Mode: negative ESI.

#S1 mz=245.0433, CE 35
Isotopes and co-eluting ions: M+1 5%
59.0135; 224 (C2H3O2-)
78.9587; 999 (O3P-)
94.9245; 79
96.9691; 99 (H2O4P-)
108.9014; 59
152.9954; 738 (C3H6O5P- loss of C3H8O3)
171.0060; 283 (C3H8O6P- loss of C3H6O2)
245.0427; 411 (precursor)
Interpretation: Ion formula C6H14O8P-; adduct and structure open. Retention 332 s.

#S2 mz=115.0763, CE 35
59.0133; 762 (C2H3O2- loss of C4H8)
66.9701; 703
71.0134; 999 (C3H3O2- loss of C3H8)
Interpretation: C6H11O2-; most likely C6H12O2 as [M-H]-. No structure assigned. Retention 329 s.

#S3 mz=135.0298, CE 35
59.0134; 689 (C2H3O2- loss of C2H4O3)
75.0082; 999 (C2H3O3- loss of C2H4O2)
92.0248; 438
135.0292; 381 (precursor)
Interpretation: Ion formula C4H7O5-; adduct and structure open. Retention 332 s.

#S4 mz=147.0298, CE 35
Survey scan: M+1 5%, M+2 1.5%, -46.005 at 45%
57.0342; 565 (C3H5O- loss of C2H2O4)
61.9879; 100
85.0292; 599 (C4H5O2- loss of CH2O3)
101.0241; 369 (C4H5O3- loss of CH2O2)
103.0398; 287 (C4H7O3- loss of CO2)
129.0189; 999 (C5H5O4- loss of H2O)
147.0289; 89 (precursor)
Interpretation: Putatively 2-Hydroxyglutaric acid (C5H8O5, [M-H]-): O=C(O)CCC(O)C(=O)O Alternative with the same formula: 3-Hydroxyglutaric acid (O=C(O)CC(O)CC(=O)O). Retention 332 s.

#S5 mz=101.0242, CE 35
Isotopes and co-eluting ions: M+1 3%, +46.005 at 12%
50.9902; 80
57.0341; 320 (C3H5O- loss of CO2)
59.0135; 999 (C2H3O2- loss of C2H2O)
69.0290; 85
Interpretation: Ion formula C4H5O3-; adduct and structure open. Retention 329 s.

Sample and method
Sample origin: Vibrio cholerae
Acquired on: Thermo Fusion Orbitrap
Material: bacterial cells
Method: hilic neg
Strain: N16961 background
Run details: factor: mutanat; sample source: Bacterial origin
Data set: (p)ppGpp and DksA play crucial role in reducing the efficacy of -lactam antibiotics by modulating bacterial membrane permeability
